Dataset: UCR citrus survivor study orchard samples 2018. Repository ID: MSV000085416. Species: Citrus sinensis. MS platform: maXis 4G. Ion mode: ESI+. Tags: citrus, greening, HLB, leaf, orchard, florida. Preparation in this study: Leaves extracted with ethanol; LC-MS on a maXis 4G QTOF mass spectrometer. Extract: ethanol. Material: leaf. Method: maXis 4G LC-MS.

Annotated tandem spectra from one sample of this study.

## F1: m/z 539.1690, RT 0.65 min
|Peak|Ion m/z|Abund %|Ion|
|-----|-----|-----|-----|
|1|429.099|5|C25H17O7+|
|2|427.728|5||
|3|426.150|4||
|4|388.132|4||
|5|313.136|5||
|6|311.127|9|C19H19O4+|
|7|309.083|6||
|8|303.114|5||
|9|299.093|13|C17H15O5+|
|10|282.081|19||
|11|281.080|100||
|12|280.134|8||
|13|260.101|8||
|14|259.096|8|C15H15O4+|
|15|229.088|11||
|16|205.096|9||
|17|175.039|10|C10H7O3+|
|18|150.070|5||
|19|147.047|5||
|20|145.050|7|C6H9O4+|
|21|127.041|4||
|22|85.087|4||
Annotation: Composition C30H28NaO8+; not identified further. Estimated probability 0.98.

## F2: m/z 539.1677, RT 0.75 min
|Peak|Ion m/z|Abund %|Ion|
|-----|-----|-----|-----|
|1|506.088|3||
|2|425.154|4||
|3|420.075|4||
|4|409.086|5||
|5|343.065|3||
|6|321.067|3||
|7|303.092|5||
|8|300.089|4||
|9|299.093|33||
|10|282.083|22||
|11|281.080|100||
|12|260.101|6||
|13|259.098|11||
|14|229.085|14|C14H13O3+|
|15|224.056|6||
|16|219.139|3||
|17|205.100|5|C16H13+|
|18|187.041|3||
|19|186.026|4||
|20|179.042|5||
|21|175.037|7|C8H8NaO3+|
|22|166.087|8||
Annotation: Composition C30H28NaO8+; not identified further. Estimated probability 0.98.

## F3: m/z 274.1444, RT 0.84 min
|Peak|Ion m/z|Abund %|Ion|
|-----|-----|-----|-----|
|1|274.145|100|C16H20NO3+ (precursor)|
|2|257.142|5|C16H19NO2+•|
|3|256.135|26|C16H18NO2+|
|4|241.109|2||
|5|229.086|1||
|6|227.097|1||
|7|226.122|1||
|8|226.086|11|C14H12NO2+|
|9|224.107|4|C15H14NO+|
|10|216.102|1||
|11|209.085|1||
|12|203.089|5||
|13|202.086|36|C12H12NO2+|
|14|200.070|1||
|15|190.084|1||
|16|176.072|1||
|17|174.092|1||
|18|173.079|1||
|19|172.077|15|C11H10NO+|
|20|157.138|1||
|21|144.080|10|C10H10N+|
|22|117.074|1||
Annotation: Likely formula C16H19NO3 ([M+H]+, ion C16H20NO3+). Class: Quinolines and derivatives. Estimated probability 0.92.
Possible structures (probability): COc1c(CC2OC2(C)C)c(=O)n(C)c2ccccc12 as [M+H]+: 0.14; Edulinine, COc1c(CC(O)C(C)(C)O)c(=O)n(C)c2ccccc12 as [M+H-H2O]+: 0.11; Orijanone, COc1c(CC(=O)C(C)C)c(=O)n(C)c2ccccc12 as [M+H]+: 0.11; COc1c2c(nc3c(C)cccc13)OC(C(C)(C)O)C2 as [M+H]+ (in silico): 0.06; not listed: 0.58

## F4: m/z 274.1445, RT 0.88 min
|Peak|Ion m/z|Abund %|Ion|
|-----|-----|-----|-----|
|1|274.144|100|C16H20NO3+ (precursor)|
|2|259.104|2||
|3|257.138|5||
|4|256.133|36|C16H18NO2+|
|5|232.066|2||
|6|230.091|3||
|7|227.093|2||
|8|226.088|10||
|9|224.108|8|C15H14NO+|
|10|216.101|3|C13H14NO2+|
|11|213.112|2||
|12|212.069|1||
|13|209.083|3||
|14|203.089|4||
|15|202.086|61|C12H12NO2+|
|16|198.092|2||
|17|188.066|3||
|18|176.073|2||
|19|173.084|2||
|20|172.075|26|C11H10NO+|
|21|161.049|2||
|22|144.081|13|C10H10N+|
Annotation: Likely formula C16H19NO3 ([M+H]+, ion C16H20NO3+). Class: Quinolines and derivatives. Estimated probability 0.92.
Possible structures (probability): COc1c(CC2OC2(C)C)c(=O)n(C)c2ccccc12 as [M+H]+: 0.14; Edulinine, COc1c(CC(O)C(C)(C)O)c(=O)n(C)c2ccccc12 as [M+H-H2O]+: 0.11; Orijanone, COc1c(CC(=O)C(C)C)c(=O)n(C)c2ccccc12 as [M+H]+: 0.11; COc1c2c(nc3c(C)cccc13)OC(C(C)(C)O)C2 as [M+H]+ (in silico): 0.06; not listed: 0.58

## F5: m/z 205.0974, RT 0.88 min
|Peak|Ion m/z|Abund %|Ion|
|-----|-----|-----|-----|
|1|189.072|11||
|2|188.071|100|C11H10NO2+|
|3|170.060|4|C11H8NO+|
|4|160.077|5||
|5|159.092|5|C10H11N2+|
|6|158.060|2||
|7|147.065|3||
|8|146.060|42|C9H8NO+|
|9|145.085|16||
|10|144.079|15||
|11|143.073|4||
|12|142.063|4||
|13|132.081|4|C9H10N+|
|14|118.066|10|C8H8N+|
|15|115.055|3|C9H7+|
Annotation: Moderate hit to Tryptophan, NC(Cc1c[nH]c2ccccc12)C(=O)O; C11H12N2O2 as [M+H]+. The formula is firmer than the structure. Ambiguous: O=C(O)CNCc1c[nH]c2ccccc12 fits too. Class: Organoheterocyclic compounds / Indoles and derivatives.

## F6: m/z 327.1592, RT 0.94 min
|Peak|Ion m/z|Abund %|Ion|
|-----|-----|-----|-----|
|1|327.159|100|C20H23O4+ (precursor)|
|2|297.112|15|C18H17O4+|
|3|285.112|15|C17H17O4+|
|4|272.100|2||
|5|271.098|24|C16H15O4+|
|6|259.097|6|C15H15O4+|
|7|255.065|6|C15H11O4+|
|8|253.087|5|C16H13O3+|
|9|243.103|3||
|10|241.089|4||
|11|241.050|9|C14H9O4+|
|12|240.073|4||
|13|239.072|20||
|14|229.086|2|C14H13O3+|
|15|217.049|3|C12H9O4+|
|16|212.080|3||
|17|211.075|6|C14H11O2+|
|18|203.034|4|C11H7O4+|
|19|185.060|3|C12H9O2+|
|20|183.080|5|C13H11O+|
|21|163.040|7||
|22|155.086|3|C12H11+|
Annotation: Likely formula C20H22O4 ([M+H]+, ion C20H23O4+). Estimated probability 0.97.
Possible structures for C20H22O4 [M+H]+ (probability): Dentatin, C=CC(C)(C)c1c2c(c(OC)c3ccc(=O)oc13)C=CC(C)(C)O2: 0.29; C=CC(C)(C)c1c(OC)c2c(c3ccc(=O)oc13)OC(C)(C)C=C2: 0.17; not listed: 0.54

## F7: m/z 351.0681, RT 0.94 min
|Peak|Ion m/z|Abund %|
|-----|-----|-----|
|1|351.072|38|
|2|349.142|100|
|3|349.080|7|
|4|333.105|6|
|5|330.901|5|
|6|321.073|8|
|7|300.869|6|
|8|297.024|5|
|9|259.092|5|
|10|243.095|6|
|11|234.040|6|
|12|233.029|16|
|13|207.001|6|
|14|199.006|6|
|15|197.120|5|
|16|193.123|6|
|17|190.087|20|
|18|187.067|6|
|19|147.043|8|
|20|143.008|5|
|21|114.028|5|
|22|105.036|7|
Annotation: No annotation.

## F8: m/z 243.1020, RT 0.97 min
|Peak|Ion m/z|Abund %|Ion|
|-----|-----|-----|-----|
|1|243.103|100|C15H15O3+ (precursor)|
|2|229.087|10|C14H13O3+|
|3|228.072|3||
|4|215.069|4|C13H11O3+|
|5|213.054|5|C13H9O3+|
|6|201.057|23||
|7|190.056|9||
|8|189.055|66|C11H9O3+|
|9|187.038|15|C11H7O3+|
|10|185.060|7|C12H9O2+|
|11|175.040|18|C10H7O3+|
|12|174.063|3||
|13|173.061|7||
|14|171.044|4|C11H7O2+|
|15|161.062|4||
|16|159.046|15||
|17|155.085|4|C12H11+|
|18|132.054|3||
|19|131.050|36|C9H7O+|
|20|129.069|7||
|21|128.061|4||
|22|115.054|3|C9H7+|
Annotation: Composition C15H15O3+; not identified further. Class: Coumarins and derivatives. Estimated probability 1.00.

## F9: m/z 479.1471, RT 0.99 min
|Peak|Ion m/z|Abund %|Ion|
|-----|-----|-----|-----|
|1|270.083|3||
|2|269.079|21||
|3|252.073|19||
|4|251.069|100|C14H12NaO3+|
|5|230.086|3||
|6|218.080|2||
Annotation: Composition C28H24NaO6+; not identified further. Class: Coumarins and derivatives. Estimated probability 0.99.

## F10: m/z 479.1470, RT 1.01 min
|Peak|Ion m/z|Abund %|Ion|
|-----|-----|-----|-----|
|1|292.096|2||
|2|270.078|2||
|3|269.078|16|C14H14NaO4+|
|4|253.077|3||
|5|252.071|17||
|6|251.069|100|C14H12NaO3+|
|7|231.094|3||
Annotation: Composition C28H24NaO6+; not identified further. Class: Coumarins and derivatives. Estimated probability 0.99.

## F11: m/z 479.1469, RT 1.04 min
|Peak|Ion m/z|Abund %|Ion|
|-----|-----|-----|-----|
|1|292.086|2||
|2|270.078|4||
|3|269.080|21|C16H13O4+|
|4|252.073|15||
|5|251.068|100|C14H12NaO3+|
|6|230.094|2||
Annotation: Composition C28H24NaO6+; not identified further. Class: Coumarins and derivatives. Estimated probability 0.99.

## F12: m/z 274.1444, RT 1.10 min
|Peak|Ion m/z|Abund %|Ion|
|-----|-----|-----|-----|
|1|274.145|100|C16H20NO3+ (precursor)|
|2|257.139|4||
|3|256.133|25|C16H18NO2+|
|4|241.111|2||
|5|227.088|1||
|6|226.086|10|C14H12NO2+|
|7|225.112|2||
|8|224.108|6|C15H14NO+|
|9|216.103|2|C13H14NO2+|
|10|209.082|1||
|11|203.090|3||
|12|202.087|39|C12H12NO2+|
|13|200.069|1||
|14|198.089|1||
|15|196.111|1||
|16|176.070|1||
|17|173.079|2||
|18|172.077|15||
|19|157.132|1||
|20|145.084|2||
|21|144.081|12|C10H10N+|
|22|115.055|1||
Annotation: Likely formula C16H19NO3 ([M+H]+, ion C16H20NO3+). Class: Quinolines and derivatives. Estimated probability 0.93.
Possible structures (probability): COc1c(CC2OC2(C)C)c(=O)n(C)c2ccccc12 as [M+H]+: 0.14; Edulinine, COc1c(CC(O)C(C)(C)O)c(=O)n(C)c2ccccc12 as [M+H-H2O]+: 0.11; Orijanone, COc1c(CC(=O)C(C)C)c(=O)n(C)c2ccccc12 as [M+H]+: 0.11; COc1c2c(nc3c(C)cccc13)OC(C(C)(C)O)C2 as [M+H]+ (in silico): 0.06; not listed: 0.58

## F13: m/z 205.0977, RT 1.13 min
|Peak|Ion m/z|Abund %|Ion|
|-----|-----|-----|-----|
|1|205.099|8|C11H13N2O2+ (precursor)|
|2|189.073|9||
|3|188.071|100|C11H10NO2+|
|4|170.061|4|C11H8NO+|
|5|160.076|2|C10H10NO+|
|6|159.090|7||
|7|147.063|3||
|8|146.060|39|C9H8NO+|
|9|145.083|7||
|10|144.081|14|C10H10N+|
|11|143.072|3||
|12|132.080|5|C9H10N+|
|13|118.065|12|C8H8N+|
|14|117.056|2||
Annotation: [M+H]+ of Tryptophan (C11H12N2O2); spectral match. NC(Cc1c[nH]c2ccccc12)C(=O)O Alternative with the same formula: O=C(O)CNCc1c[nH]c2ccccc12. Class: Organoheterocyclic compounds / Indoles and derivatives.

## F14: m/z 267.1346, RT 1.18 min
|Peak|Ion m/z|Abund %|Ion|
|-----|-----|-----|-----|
|1|267.134|37|C13H19N2O4+ (precursor)|
|2|265.088|6||
|3|250.128|15||
|4|250.103|10||
|5|249.123|45|C13H17N2O3+|
|6|232.098|46||
|7|222.084|6||
|8|186.092|7|C12H12NO+|
|9|177.092|12||
|10|177.053|7||
|11|161.060|7|C10H9O2+|
|12|138.087|9||
|13|135.042|6||
|14|131.086|7|C10H11+|
|15|131.049|6|C9H7O+|
|16|130.050|20|C5H8NO3+|
|17|128.072|8||
|18|121.081|7||
|19|121.063|8||
|20|120.080|100|C8H10N+|
|21|85.027|8||
|22|84.044|30|C4H6NO+|
Annotation: Likely formula C13H18N2O4 ([M+H]+, ion C13H19N2O4+). Class: Carboxylic acids and derivatives. Estimated probability 0.90.

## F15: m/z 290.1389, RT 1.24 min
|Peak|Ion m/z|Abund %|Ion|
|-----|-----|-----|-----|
|1|290.139|100|C16H20NO4+ (precursor)|
|2|285.012|2||
|3|273.134|3||
|4|272.129|18|C16H18NO3+|
|5|260.130|2||
|6|252.074|1||
|7|251.069|6||
|8|244.133|2|C15H18NO2+|
|9|232.096|2|C13H14NO3+|
|10|231.121|5||
|11|230.117|35|C14H16NO2+|
|12|229.087|6|C14H13O3+|
|13|216.102|3|C13H14NO2+|
|14|214.086|2|C13H12NO2+|
|15|203.089|2||
|16|202.086|23|C12H12NO2+|
|17|200.070|9|C12H10NO2+|
|18|190.088|1||
|19|188.072|2||
|20|173.079|1||
|21|172.076|10|C11H10NO+|
|22|144.080|6||
Annotation: Likely formula C16H19NO4 ([M+H]+, ion C16H20NO4+). Class: Quinolines and derivatives. Estimated probability 0.97.

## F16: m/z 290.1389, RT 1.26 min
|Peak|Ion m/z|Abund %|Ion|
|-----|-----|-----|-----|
|1|290.139|100|C16H20NO4+ (precursor)|
|2|273.134|3||
|3|272.129|21|C16H18NO3+|
|4|260.130|4||
|5|254.117|2||
|6|251.069|3||
|7|245.138|2||
|8|244.134|5|C15H18NO2+|
|9|232.096|3|C13H14NO3+|
|10|231.121|8||
|11|230.118|67|C14H16NO2+|
|12|229.087|3||
|13|222.095|2||
|14|216.098|6||
|15|203.091|4||
|16|202.086|48|C12H12NO2+|
|17|200.070|10|C12H10NO2+|
|18|190.089|3||
|19|188.071|3||
|20|173.079|3||
|21|172.075|18|C11H10NO+|
|22|144.080|12|C10H10N+|
Annotation: Likely formula C16H19NO4 ([M+H]+, ion C16H20NO4+). Class: Quinolines and derivatives. Estimated probability 0.98.

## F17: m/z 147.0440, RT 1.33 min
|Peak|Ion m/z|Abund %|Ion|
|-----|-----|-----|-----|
|1|147.044|100|C9H7O2+ (precursor)|
|2|120.053|1||
|3|119.049|26|C8H7O+|
|4|118.070|1||
|5|117.055|1||
|6|104.001|1||
|7|92.060|1||
|8|91.054|10|C7H7+|
|9|75.063|1||
Annotation: Composition C9H7O2+; not identified further. Estimated probability 1.00.

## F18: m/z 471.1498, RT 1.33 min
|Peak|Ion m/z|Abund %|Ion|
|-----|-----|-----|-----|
|1|471.148|2|C21H27O12+ (precursor)|
|2|345.130|9||
|3|327.122|7|C19H19O5+|
|4|326.099|6||
|5|325.092|35|C15H17O8+|
|6|302.124|2||
|7|259.116|2||
|8|245.119|6||
|9|243.103|4|C15H15O3+|
|10|231.095|3||
|11|231.071|2||
|12|230.089|3||
|13|229.086|24|C14H13O3+|
|14|175.038|4||
|15|164.043|9||
|16|163.039|100|C9H7O3+|
|17|147.065|4|C6H11O4+|
|18|132.043|2||
|19|129.056|2||
|20|111.042|2||
|21|85.028|5|C4H5O2+|
Annotation: Likely formula C21H26O12 ([M+H]+, ion C21H27O12+). Estimated probability 0.93.
Possible structures for C21H26O12 [M+H]+ (probability): CC1OC(OCC2OC(Oc3ccc4ccc(=O)oc4c3)C(O)C(O)C2O)C(O)C(O)C1O: 0.43; CC1OC(OC2C(Oc3ccc4ccc(=O)oc4c3)OC(CO)C(O)C2O)C(O)C(O)C1O: 0.06; not listed: 0.51

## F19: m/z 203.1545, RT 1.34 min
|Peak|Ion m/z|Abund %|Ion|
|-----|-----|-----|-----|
|1|203.155|57|C13H19N2+ (precursor)|
|2|158.060|3||
|3|145.084|11||
|4|144.081|100|C10H10N+|
|5|143.072|3||
|6|91.055|3||
Annotation: Composition C13H19N2+; not identified further. Class: Indoles and derivatives. Estimated probability 1.00.
Possible structures for C13H19N2 [M]+ (probability): N,N,N-trimethyltryptamine, C[N+](C)(C)CCc1c[nH]c2ccccc12: 0.30; not listed: 0.70

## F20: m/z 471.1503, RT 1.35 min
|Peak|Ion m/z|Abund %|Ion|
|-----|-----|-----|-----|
|1|345.129|2||
|2|326.098|4||
|3|325.093|32|C15H17O8+|
|4|245.118|5|C15H17O3+|
|5|243.100|5||
|6|230.088|3||
|7|229.086|15|C14H13O3+|
|8|175.039|2||
|9|164.042|16||
|10|163.039|100|C9H7O3+|
|11|147.065|3||
|12|145.048|2||
|13|129.054|7|C6H9O3+|
|14|85.029|3||
Annotation: Likely formula C21H26O12 ([M+H]+, ion C21H27O12+). Estimated probability 0.95.
Possible structures for C21H26O12 [M+H]+ (probability): CC1OC(OCC2OC(Oc3ccc4ccc(=O)oc4c3)C(O)C(O)C2O)C(O)C(O)C1O: 0.43; CC1OC(OC2C(Oc3ccc4ccc(=O)oc4c3)OC(CO)C(O)C2O)C(O)C(O)C1O: 0.06; not listed: 0.51

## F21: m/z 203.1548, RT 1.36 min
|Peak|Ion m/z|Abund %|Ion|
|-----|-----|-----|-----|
|1|203.155|40|C13H19N2+ (precursor)|
|2|172.076|3||
|3|158.060|5||
|4|145.085|12||
|5|144.081|100|C10H10N+|
|6|143.073|3||
Annotation: Composition C13H19N2+; not identified further. Class: Indoles and derivatives. Estimated probability 1.00.
Possible structures for C13H19N2 [M]+ (probability): N,N,N-trimethyltryptamine, C[N+](C)(C)CCc1c[nH]c2ccccc12: 0.30; not listed: 0.70

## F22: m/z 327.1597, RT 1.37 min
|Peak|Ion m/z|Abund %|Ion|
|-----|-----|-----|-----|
|1|327.160|100|C20H23O4+ (precursor)|
|2|297.114|12||
|3|285.114|19|C17H17O4+|
|4|271.096|22|C16H15O4+|
|5|259.093|7||
|6|255.067|8||
|7|253.088|7||
|8|241.049|10|C14H9O4+|
|9|240.077|5||
|10|239.072|19||
|11|229.051|4|C13H9O4+|
|12|227.070|5|C14H11O3+|
|13|217.050|4||
|14|211.077|6||
|15|203.034|5|C11H7O4+|
|16|189.053|3||
|17|164.042|12||
|18|163.040|93|C9H7O3+|
|19|162.053|6||
|20|147.045|5||
|21|145.049|6|C6H9O4+|
|22|85.027|4||
Annotation: Likely formula C20H22O4 ([M+H]+, ion C20H23O4+). Estimated probability 0.97.
Possible structures for C20H22O4 [M+H]+ (probability): C=CC(C)(C)c1c(OC)c2c(c3ccc(=O)oc13)OC(C)(C)C=C2: 0.10; Dentatin, C=CC(C)(C)c1c2c(c(OC)c3ccc(=O)oc13)C=CC(C)(C)O2: 0.08; not listed: 0.82

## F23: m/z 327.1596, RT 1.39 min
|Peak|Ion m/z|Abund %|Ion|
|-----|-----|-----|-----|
|1|327.160|68|C20H23O4+ (precursor)|
|2|297.112|11|C18H17O4+|
|3|285.114|15|C17H17O4+|
|4|271.096|16|C16H15O4+|
|5|259.096|5|C15H15O4+|
|6|256.068|3||
|7|255.066|5|C15H11O4+|
|8|253.088|4||
|9|241.083|4||
|10|241.050|6|C14H9O4+|
|11|239.071|27|C15H11O3+|
|12|229.049|4||
|13|211.076|5|C14H11O2+|
|14|183.080|5|C13H11O+|
|15|164.043|9||
|16|163.040|100|C9H7O3+|
|17|155.086|3||
|18|127.037|3||
|19|119.052|3||
|20|107.048|4||
|21|105.032|4||
|22|85.029|6|C4H5O2+|
Annotation: Likely formula C20H22O4 ([M+H]+, ion C20H23O4+). Estimated probability 0.97.
Possible structures for C20H22O4 [M+H]+ (probability): C=CC(C)(C)c1c(OC)c2c(c3ccc(=O)oc13)OC(C)(C)C=C2: 0.10; Dentatin, C=CC(C)(C)c1c2c(c(OC)c3ccc(=O)oc13)C=CC(C)(C)O2: 0.08; not listed: 0.82

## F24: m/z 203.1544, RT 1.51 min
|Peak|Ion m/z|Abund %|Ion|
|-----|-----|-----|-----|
|1|203.155|40|C13H19N2+ (precursor)|
|2|145.084|10||
|3|144.081|100|C10H10N+|
|4|143.073|3||
Annotation: Composition C13H19N2+; not identified further. Class: Indoles and derivatives. Estimated probability 1.00.
Possible structures for C13H19N2 [M]+ (probability): N,N,N-trimethyltryptamine, C[N+](C)(C)CCc1c[nH]c2ccccc12: 0.30; not listed: 0.70

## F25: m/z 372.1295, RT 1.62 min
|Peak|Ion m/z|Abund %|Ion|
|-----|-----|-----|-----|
|1|372.132|32|C16H22NO9+ (precursor)|
|2|370.201|2||
|3|369.710|3||
|4|286.096|7||
|5|269.083|8||
|6|268.082|100|C12H14NO6+|
|7|251.077|11||
|8|250.071|60|C12H12NO5+|
|9|232.062|6||
|10|193.052|3||
|11|166.050|4||
|12|147.044|15|C9H7O2+|
|13|145.048|2||
|14|127.038|7||
|15|125.043|8||
|16|124.039|79|C6H6NO2+|
|17|109.028|11|C6H5O2+|
|18|107.031|3||
|19|106.029|30|C6H4NO+|
|20|99.045|2||
|21|85.028|8|C4H5O2+|
|22|81.032|5||
Annotation: Likely formula C16H21NO9 ([M+H]+, ion C16H22NO9+). Estimated probability 0.99.
Possible structures for C16H21NO9 [M+H]+ (probability): CC(C)(OC1OC(COC(=O)c2cccnc2)C(O)C(O)C1O)C(=O)O (in silico): 0.13; not listed: 0.87
